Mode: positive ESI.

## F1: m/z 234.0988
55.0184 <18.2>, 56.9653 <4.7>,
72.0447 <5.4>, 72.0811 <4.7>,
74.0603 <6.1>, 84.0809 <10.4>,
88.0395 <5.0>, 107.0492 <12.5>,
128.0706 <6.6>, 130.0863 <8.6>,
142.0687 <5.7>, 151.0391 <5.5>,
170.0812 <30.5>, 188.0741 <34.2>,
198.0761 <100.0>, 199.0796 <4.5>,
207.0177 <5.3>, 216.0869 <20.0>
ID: Likely formula C9H15NO6 ([M+H]+, ion C9H16NO6+). Confidence 0.93. RT 0.6 min.
Ranked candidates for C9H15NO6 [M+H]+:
CC(C)(C(=O)O)C(O)C(=O)NCCC(=O)O, p=50%
other, p=50%
Fragment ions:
55.0184: C3H3O+
72.0447: C3H6NO+
72.0811: C4H10N+
74.0603: C3H8NO+
84.0809: C5H10N+
88.0395: C3H6NO2+
107.0492: C7H7O+
128.0706: C6H10NO2+
130.0863: C6H12NO2+
151.0391: C8H7O3+ (loss of CH9NO3)
170.0812: C8H12NO3+ (loss of CH2O2 + H2O)
198.0761: C9H12NO4+ (loss of 2 H2O)
216.0869: C9H14NO5+ (loss of H2O)

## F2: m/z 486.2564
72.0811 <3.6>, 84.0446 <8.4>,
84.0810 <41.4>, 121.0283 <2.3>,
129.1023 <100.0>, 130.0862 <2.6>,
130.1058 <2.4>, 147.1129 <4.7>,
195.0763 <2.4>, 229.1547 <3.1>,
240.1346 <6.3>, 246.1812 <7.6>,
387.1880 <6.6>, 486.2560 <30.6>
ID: Ion formula C21H36N5O8+; adduct and structure open. Confidence 0.91. RT 0.7 min.
Fragment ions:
84.0446: C4H6NO+
84.0810: C5H10N+
129.1023: C6H13N2O+
147.1129: C6H15N2O2+
240.1346: C11H18N3O3+
246.1812: C11H24N3O3+
387.1880: C16H27N4O7+ (loss of C5H9NO)
486.2560: C21H36N5O8+ (precursor)

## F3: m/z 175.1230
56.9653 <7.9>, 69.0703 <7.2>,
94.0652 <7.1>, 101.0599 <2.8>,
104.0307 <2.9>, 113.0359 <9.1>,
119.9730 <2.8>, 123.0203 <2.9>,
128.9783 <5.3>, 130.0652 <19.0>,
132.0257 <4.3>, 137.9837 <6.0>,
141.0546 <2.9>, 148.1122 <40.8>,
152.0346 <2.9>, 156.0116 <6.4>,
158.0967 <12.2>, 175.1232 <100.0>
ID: Ion formula C11H15N2+; adduct and structure open. Possibly formed in the source. Confidence 0.99. RT 0.7 min.
Fragment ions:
69.0703: C5H9+
94.0652: C6H8N+ (loss of C5H7N)
130.0652: C9H8N+ (loss of C2H7N)
148.1122: C10H14N+ (loss of HCN)
158.0967: C11H12N+ (loss of NH3)
175.1232: C11H15N2+ (precursor)

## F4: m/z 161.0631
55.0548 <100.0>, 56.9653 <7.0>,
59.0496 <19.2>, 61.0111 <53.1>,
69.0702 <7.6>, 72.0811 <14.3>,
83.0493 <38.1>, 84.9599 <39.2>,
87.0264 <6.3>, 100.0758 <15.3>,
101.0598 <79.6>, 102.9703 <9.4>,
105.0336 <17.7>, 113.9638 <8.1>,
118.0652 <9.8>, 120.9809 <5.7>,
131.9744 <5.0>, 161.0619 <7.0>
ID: Ion formula C7H13O2S+; adduct and structure open. This ion alone may not settle the call. Confidence 0.96. RT 0.7 min.
Fragment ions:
55.0548: C4H7+
59.0496: C3H7O+
61.0111: C2H5S+
69.0702: C5H9+ (loss of C2H4O2S)
83.0493: C5H7O+ (loss of C2H6OS)
87.0264: C4H7S+ (loss of C3H6O2)
101.0598: C5H9O2+ (loss of C2H4S)
161.0619: C7H13O2S+ (precursor)

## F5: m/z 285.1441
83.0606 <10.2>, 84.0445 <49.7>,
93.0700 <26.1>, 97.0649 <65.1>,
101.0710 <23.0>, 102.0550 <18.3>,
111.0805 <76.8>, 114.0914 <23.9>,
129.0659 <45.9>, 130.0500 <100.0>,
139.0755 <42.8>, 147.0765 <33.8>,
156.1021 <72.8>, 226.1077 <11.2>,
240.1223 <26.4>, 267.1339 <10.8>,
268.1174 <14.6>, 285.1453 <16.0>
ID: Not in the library, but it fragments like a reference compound (CCCC=CC(=O)NC(CCC(N)=O)C(=O)O) offset by +42.0106 = +C2H2O. So [M+H]+ of C13H20N2O5. Treat the relationship as a lead only. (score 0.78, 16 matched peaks). RT 0.9 min.
Fragment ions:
83.0606: C4H7N2+
84.0445: C4H6NO+
97.0649: C6H9O+
101.0710: C4H9N2O+
102.0550: C4H8NO2+
111.0805: C7H11O+
114.0914: C6H12NO+
129.0659: C5H9N2O2+
130.0500: C5H8NO3+
139.0755: C8H11O2+
147.0765: C5H11N2O3+
156.1021: C8H14NO2+
226.1077: C11H16NO4+ (loss of C2H5NO)
240.1223: C12H18NO4+ (loss of CH3NO)
267.1339: C13H19N2O4+ (loss of H2O)
268.1174: C13H18NO5+ (loss of NH3)
285.1453: C13H21N2O5+ (precursor)

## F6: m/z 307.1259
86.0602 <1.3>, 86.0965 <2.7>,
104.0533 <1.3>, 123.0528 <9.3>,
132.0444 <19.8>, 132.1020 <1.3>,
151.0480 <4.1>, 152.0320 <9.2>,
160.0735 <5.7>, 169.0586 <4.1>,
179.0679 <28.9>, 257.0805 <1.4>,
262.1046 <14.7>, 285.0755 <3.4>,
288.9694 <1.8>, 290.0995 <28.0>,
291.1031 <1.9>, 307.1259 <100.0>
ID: Likely formula C13H20N2O5 ([M+Na]+, ion C13H20N2NaO5+). Likely class: Carboxylic acids and derivatives. Confidence 0.99. RT 0.9 min.
Fragment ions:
86.0602: C4H8NO+
86.0965: C5H12N+
123.0528: C4H8N2NaO+
132.0444: C8H6NO+
132.1020: C6H14NO2+
151.0480: C5H8N2NaO2+
152.0320: C5H7NNaO3+
160.0735: C8H11NNaO+
169.0586: C5H10N2NaO3+
179.0679: C8H12NaO3+
262.1046: C12H17NNaO4+ (loss of CH3NO)
290.0995: C13H17NNaO5+ (loss of NH3)
307.1259: C13H20N2NaO5+ (precursor)

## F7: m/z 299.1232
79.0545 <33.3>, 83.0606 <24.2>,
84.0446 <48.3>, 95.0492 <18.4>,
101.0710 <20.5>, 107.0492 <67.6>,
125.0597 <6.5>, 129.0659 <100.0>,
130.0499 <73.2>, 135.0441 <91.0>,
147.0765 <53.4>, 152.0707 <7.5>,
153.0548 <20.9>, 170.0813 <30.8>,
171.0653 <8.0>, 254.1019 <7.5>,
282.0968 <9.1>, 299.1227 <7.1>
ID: Likely formula C13H18N2O6 ([M+H]+, ion C13H19N2O6+). Confidence 0.84. RT 1.0 min.
Fragment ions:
79.0545: C6H7+
83.0606: C4H7N2+
84.0446: C4H6NO+
95.0492: C6H7O+
101.0710: C4H9N2O+
107.0492: C7H7O+
125.0597: C7H9O2+
129.0659: C5H9N2O2+
130.0499: C5H8NO3+
135.0441: C8H7O2+
147.0765: C5H11N2O3+
152.0707: C8H10NO2+
153.0548: C8H9O3+
170.0813: C8H12NO3+
171.0653: C8H11O4+
254.1019: C12H16NO5+ (loss of CH3NO)
282.0968: C13H16NO6+ (loss of NH3)
299.1227: C13H19N2O6+ (precursor)

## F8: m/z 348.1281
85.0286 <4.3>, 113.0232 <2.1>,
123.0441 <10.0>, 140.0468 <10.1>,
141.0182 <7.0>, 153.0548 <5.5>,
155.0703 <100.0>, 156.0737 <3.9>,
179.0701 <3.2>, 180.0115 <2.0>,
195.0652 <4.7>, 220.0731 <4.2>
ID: Likely formula C14H18O9 ([M+NH4]+, ion C14H22NO9+). Likely class: Organooxygen compounds. Confidence 0.98. RT 1.2 min.
Fragment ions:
85.0286: C4H5O2+
123.0441: C7H7O2+
140.0468: C7H8O3+•
141.0182: C6H5O4+
153.0548: C8H9O3+
155.0703: C8H11O3+
195.0652: C10H11O4+

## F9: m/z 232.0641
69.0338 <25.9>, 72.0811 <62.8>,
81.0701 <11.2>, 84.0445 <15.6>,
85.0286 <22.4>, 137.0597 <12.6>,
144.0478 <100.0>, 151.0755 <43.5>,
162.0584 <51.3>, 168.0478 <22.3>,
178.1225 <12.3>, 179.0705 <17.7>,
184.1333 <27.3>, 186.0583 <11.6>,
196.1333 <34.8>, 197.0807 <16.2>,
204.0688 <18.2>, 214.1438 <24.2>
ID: Ion formula C9H14NO4S+; adduct and structure open. Confidence 0.99. RT 1.3 min.
Fragment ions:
69.0338: C4H5O+
72.0811: C4H10N+
81.0701: C6H9+
84.0445: C4H6NO+
85.0286: C4H5O2+
137.0597: C8H9O2+ (loss of CH5NO2S)
144.0478: C6H10NOS+ (loss of C3H4O3)
151.0755: C9H11O2+ (loss of H3NO2S)
162.0584: C6H12NO2S+ (loss of C3H2O2)
168.0478: C8H10NOS+ (loss of CH2O2 + H2O)
186.0583: C8H12NO2S+ (loss of CH2O2)
204.0688: C8H14NO3S+ (loss of CO)

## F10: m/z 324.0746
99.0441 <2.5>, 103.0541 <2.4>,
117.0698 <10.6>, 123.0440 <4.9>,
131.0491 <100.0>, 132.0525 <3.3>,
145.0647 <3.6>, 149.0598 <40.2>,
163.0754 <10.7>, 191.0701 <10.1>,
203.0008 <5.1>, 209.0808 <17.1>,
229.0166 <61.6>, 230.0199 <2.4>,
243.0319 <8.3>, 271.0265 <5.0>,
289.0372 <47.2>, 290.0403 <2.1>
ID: Likely formula C11H14O8S ([M+NH4]+, ion C11H18NO8S+). Confidence 0.93. RT 1.4 min.
Ranked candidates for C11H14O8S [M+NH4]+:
4-hydroxy-5-(4-hydroxy-3-sulfooxyphenyl)pentanoic acid, O=C(O)CCC(O)Cc1ccc(O)c(OS(=O)(=O)O)c1, p=25%
4-Hydroxy-5-(3',4'-dihydroxyphenyl)-valeric acid 4'-sulfate, O=C(O)CCC(O)Cc1ccc(OS(=O)(=O)O)c(O)c1, p=7%
4-hydroxy-5-(dihydroxyphenyl)-valeric acid-O-sulphate, O=C(CCC(O)Cc1ccc(O)c(O)c1)OS(=O)(=O)O, p=3%
other, p=65%
Fragment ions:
117.0698: C9H9+
123.0440: C7H7O2+
131.0491: C9H7O+
149.0598: C9H9O2+
163.0754: C10H11O2+
203.0008: C7H7O5S+
229.0166: C9H9O5S+ (loss of C2H9NO3)
243.0319: C10H11O5S+ (loss of CH7NO3)
271.0265: C11H11O6S+ (loss of 2 H2O + NH3)
289.0372: C11H13O7S+ (loss of H2O + NH3)

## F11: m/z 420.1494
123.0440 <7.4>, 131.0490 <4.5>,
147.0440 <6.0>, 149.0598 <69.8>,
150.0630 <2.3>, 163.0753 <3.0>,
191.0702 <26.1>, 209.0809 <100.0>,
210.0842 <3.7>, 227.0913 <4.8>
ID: Likely formula C17H22O11 ([M+NH4]+, ion C17H26NO11+). Confidence 0.95. RT 1.4 min.
Ranked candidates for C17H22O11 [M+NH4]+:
O=C(CCC(O)Cc1ccc(O)c(O)c1)OC1OC(C(=O)O)C(O)C(O)C1O, p=18%
O=C(CCC(O)Cc1cc(O)cc(O)c1)OC1OC(C(=O)O)C(O)C(O)C1O, p=4%
other, p=78%
Fragment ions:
123.0440: C7H7O2+
131.0490: C9H7O+
147.0440: C9H7O2+
149.0598: C9H9O2+
191.0702: C11H11O3+
209.0809: C11H13O4+
227.0913: C11H15O5+

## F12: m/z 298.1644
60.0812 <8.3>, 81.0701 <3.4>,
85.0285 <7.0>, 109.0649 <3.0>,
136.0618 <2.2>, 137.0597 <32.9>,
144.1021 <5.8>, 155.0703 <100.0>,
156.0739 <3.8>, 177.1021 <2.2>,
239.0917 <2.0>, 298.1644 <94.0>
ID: Ion formula C15H24NO5+; adduct and structure open. Confidence 0.99. RT 1.4 min.
Fragment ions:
60.0812: C3H10N+
85.0285: C4H5O2+
137.0597: C8H9O2+
144.1021: C7H14NO2+
155.0703: C8H11O3+
298.1644: C15H24NO5+ (precursor)

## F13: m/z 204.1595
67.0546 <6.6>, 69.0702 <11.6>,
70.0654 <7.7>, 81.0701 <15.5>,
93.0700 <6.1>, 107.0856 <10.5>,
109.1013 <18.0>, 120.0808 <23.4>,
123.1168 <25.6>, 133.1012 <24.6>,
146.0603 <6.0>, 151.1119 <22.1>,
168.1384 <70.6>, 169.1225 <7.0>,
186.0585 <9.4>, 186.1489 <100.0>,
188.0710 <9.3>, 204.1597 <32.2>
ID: Likely formula C10H21NO3 ([M+H]+, ion C10H22NO3+). Confidence 0.95. RT 1.5 min.
Ranked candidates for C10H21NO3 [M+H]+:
NCC(O)CCCCCCCC(=O)O (in silico), p=7%
other, p=93%
Fragment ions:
67.0546: C5H7+
69.0702: C5H9+
70.0654: C4H8N+
81.0701: C6H9+
93.0700: C7H9+
107.0856: C8H11+ (loss of C2H11NO3)
109.1013: C8H13+ (loss of C2H9NO3)
120.0808: C8H10N+ (loss of C2H12O3)
123.1168: C9H15+ (loss of CH7NO3)
133.1012: C10H13+ (loss of H9NO3)
151.1119: C10H15O+ (loss of 2 H2O + NH3)
168.1384: C10H18NO+ (loss of 2 H2O)
169.1225: C10H17O2+ (loss of H2O + NH3)
186.1489: C10H20NO2+ (loss of H2O)
204.1597: C10H22NO3+ (precursor)

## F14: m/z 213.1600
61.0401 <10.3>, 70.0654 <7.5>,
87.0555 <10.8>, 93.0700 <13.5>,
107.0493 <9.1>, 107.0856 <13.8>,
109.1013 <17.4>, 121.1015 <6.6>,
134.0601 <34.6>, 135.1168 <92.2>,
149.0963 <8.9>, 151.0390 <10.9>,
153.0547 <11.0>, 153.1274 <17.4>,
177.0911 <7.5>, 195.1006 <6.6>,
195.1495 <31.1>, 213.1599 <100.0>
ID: Ion formula C11H21N2O2+; adduct and structure open. Confidence 0.99. RT 1.5 min.
Fragment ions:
70.0654: C4H8N+
87.0555: C3H7N2O+
93.0700: C7H9+
107.0493: C7H7O+
107.0856: C8H11+
109.1013: C8H13+
121.1015: C9H13+ (loss of C2H8N2O2)
135.1168: C10H15+ (loss of CH6N2O2)
149.0963: C10H13O+ (loss of CH8N2O)
153.1274: C10H17O+ (loss of CH4N2O)
195.1495: C11H19N2O+ (loss of H2O)
213.1599: C11H21N2O2+ (precursor)

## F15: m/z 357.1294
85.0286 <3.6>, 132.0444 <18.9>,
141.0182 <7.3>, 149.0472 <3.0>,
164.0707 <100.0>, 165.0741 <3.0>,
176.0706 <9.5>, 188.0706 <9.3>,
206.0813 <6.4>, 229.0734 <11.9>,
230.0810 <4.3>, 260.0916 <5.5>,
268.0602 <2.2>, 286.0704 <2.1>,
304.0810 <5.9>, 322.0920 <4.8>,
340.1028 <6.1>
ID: Likely formula C15H17NO8 ([M+NH4]+, ion C15H21N2O8+). Confidence 0.99. RT 1.5 min.
Ranked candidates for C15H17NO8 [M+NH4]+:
6-Hydroxy-5-methoxyindole glucuronide, COc1cc2cc[nH]c2cc1OC1OC(C(=O)O)C(O)C(O)C1O, p=11%
5-Hydroxy-6-methoxyindole glucuronide, COc1cc2[nH]ccc2cc1OC1OC(C(=O)O)C(O)C(O)C1O, p=4%
other, p=85%
Fragment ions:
132.0444: C8H6NO+
141.0182: C6H5O4+
164.0707: C9H10NO2+
176.0706: C10H10NO2+
188.0706: C11H10NO2+
206.0813: C11H12NO3+
229.0734: C13H11NO3+•
230.0810: C13H12NO3+
260.0916: C14H14NO4+ (loss of CH7NO4)
304.0810: C15H14NO6+ (loss of 2 H2O + NH3)
322.0920: C15H16NO7+ (loss of H2O + NH3)
340.1028: C15H18NO8+ (loss of NH3)

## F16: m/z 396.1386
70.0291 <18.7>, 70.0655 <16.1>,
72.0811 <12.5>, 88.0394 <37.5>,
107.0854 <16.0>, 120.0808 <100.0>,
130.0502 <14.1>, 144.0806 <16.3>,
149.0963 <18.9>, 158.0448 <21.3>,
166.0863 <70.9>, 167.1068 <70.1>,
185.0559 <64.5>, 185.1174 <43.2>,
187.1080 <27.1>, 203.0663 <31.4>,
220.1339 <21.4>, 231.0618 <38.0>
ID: Likely formula C17H21N3O8 ([M+H]+, ion C17H22N3O8+). Confidence 0.96. RT 1.5 min.
Ranked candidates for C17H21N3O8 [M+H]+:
Asp-Asp-Phe, NC(CC(=O)O)C(=O)NC(CC(=O)O)C(=O)NC(Cc1ccccc1)C(=O)O, p=49%
other, p=51%
Fragment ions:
70.0291: C3H4NO+
70.0655: C4H8N+
72.0811: C4H10N+
88.0394: C3H6NO2+
107.0854: C8H11+
120.0808: C8H10N+
130.0502: C5H8NO3+
144.0806: C10H10N+
149.0963: C10H13O+
158.0448: C6H8NO4+
166.0863: C9H12NO2+
167.1068: C10H15O2+
185.0559: C7H9N2O4+
185.1174: C10H17O3+
187.1080: C8H15N2O3+
203.0663: C7H11N2O5+
220.1339: C13H18NO2+
231.0618: C8H11N2O6+

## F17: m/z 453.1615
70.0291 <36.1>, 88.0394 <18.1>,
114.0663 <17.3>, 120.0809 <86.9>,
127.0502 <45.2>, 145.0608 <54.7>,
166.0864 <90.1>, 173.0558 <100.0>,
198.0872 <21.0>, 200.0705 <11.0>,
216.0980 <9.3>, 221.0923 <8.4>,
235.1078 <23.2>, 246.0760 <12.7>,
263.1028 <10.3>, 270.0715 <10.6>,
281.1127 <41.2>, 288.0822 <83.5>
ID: Likely formula C19H24N4O9 ([M+H]+, ion C19H25N4O9+). Confidence 0.98. RT 1.5 min.
Ranked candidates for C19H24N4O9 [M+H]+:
NCC(=O)NC(CC(=O)O)C(=O)NC(CC(=O)O)C(=O)NC(Cc1ccccc1)C(=O)O (in silico), p=7%
NC(CC(=O)O)C(=O)NCC(=O)NC(CC(=O)O)C(=O)NC(Cc1ccccc1)C(=O)O (in silico), p=4%
other, p=89%
Fragment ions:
70.0291: C3H4NO+
88.0394: C3H6NO2+
114.0663: C4H8N3O+
120.0809: C8H10N+
127.0502: C5H7N2O2+
145.0608: C5H9N2O3+
166.0864: C9H12NO2+
173.0558: C6H9N2O4+
198.0872: C8H12N3O3+
200.0705: C12H10NO2+
216.0980: C8H14N3O4+
221.0923: C11H13N2O3+
235.1078: C12H15N2O3+
246.0760: C13H12NO4+
263.1028: C13H15N2O4+
270.0715: C10H12N3O6+
281.1127: C13H17N2O5+
288.0822: C10H14N3O7+

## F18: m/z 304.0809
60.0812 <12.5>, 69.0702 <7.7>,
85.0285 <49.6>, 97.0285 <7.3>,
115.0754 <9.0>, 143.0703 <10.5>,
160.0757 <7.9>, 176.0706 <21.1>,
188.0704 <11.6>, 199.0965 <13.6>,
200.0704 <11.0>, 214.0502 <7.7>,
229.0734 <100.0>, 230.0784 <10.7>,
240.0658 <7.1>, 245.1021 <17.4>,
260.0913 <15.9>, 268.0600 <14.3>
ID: Level 4: C15H13NO6 | [M+H]+. RT 1.5 min.
Fragment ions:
69.0702: C5H9+
85.0285: C4H5O2+
97.0285: C5H5O2+
160.0757: C10H10NO+
176.0706: C10H10NO2+
188.0704: C11H10NO2+
200.0704: C12H10NO2+
214.0502: C12H8NO3+ (loss of C3H6O3)
229.0734: C13H11NO3+•
240.0658: C14H10NO3+ (loss of CH2O2 + H2O)
260.0913: C14H14NO4+ (loss of CO2)
268.0600: C15H10NO4+ (loss of 2 H2O)

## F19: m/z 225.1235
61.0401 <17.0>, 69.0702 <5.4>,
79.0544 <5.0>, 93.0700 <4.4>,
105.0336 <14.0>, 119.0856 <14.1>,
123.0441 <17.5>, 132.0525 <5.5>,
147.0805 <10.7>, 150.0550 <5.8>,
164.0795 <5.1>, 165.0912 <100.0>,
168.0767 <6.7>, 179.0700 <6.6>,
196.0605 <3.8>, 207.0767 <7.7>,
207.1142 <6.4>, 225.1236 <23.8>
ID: Likely formula C11H16N2O3 ([M+H]+, ion C11H17N2O3+). Confidence 0.96. RT 1.6 min.
Ranked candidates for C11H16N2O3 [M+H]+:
Butalbital, C=CCC1(CC(C)C)C(=O)NC(=O)NC1=O, p=46%
Vinbarbital, CCC=C(C)C1(CC)C(=O)NC(=O)NC1=O, p=5%
5-Allyl-5-butylbarbituric acid, C=CCC1(CCCC)C(=O)NC(=O)NC1=O, p=3%
other, p=46%
Fragment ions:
69.0702: C5H9+
79.0544: C6H7+
93.0700: C7H9+
105.0336: C7H5O+
119.0856: C9H11+
123.0441: C7H7O2+
147.0805: C10H11O+ (loss of CH6N2O2)
150.0550: C8H8NO2+ (loss of C3H9NO)
165.0912: C10H13O2+ (loss of CH4N2O)
179.0700: C10H11O3+ (loss of CH6N2)
207.1142: C11H15N2O2+ (loss of H2O)
225.1236: C11H17N2O3+ (precursor)

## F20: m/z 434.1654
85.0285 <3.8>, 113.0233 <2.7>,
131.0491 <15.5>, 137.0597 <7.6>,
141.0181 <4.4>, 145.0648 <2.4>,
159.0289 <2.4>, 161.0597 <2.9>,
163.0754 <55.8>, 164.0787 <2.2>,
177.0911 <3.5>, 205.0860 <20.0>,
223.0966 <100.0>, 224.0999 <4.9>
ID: Likely formula C18H24O11 ([M+NH4]+, ion C18H28NO11+). Confidence 0.99. RT 1.6 min.
Fragment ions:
131.0491: C9H7O+
137.0597: C8H9O2+
141.0181: C6H5O4+
163.0754: C10H11O2+
205.0860: C12H13O3+
223.0966: C12H15O4+

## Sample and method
Species: Homo sapiens
Acquired on: Q Exactive
Method: C18 positive ESI, Q Exactive
Clinical group: healthy
Extract: methanol
Material: urine
Title: Amerindians UrbanizationGradient
Accession: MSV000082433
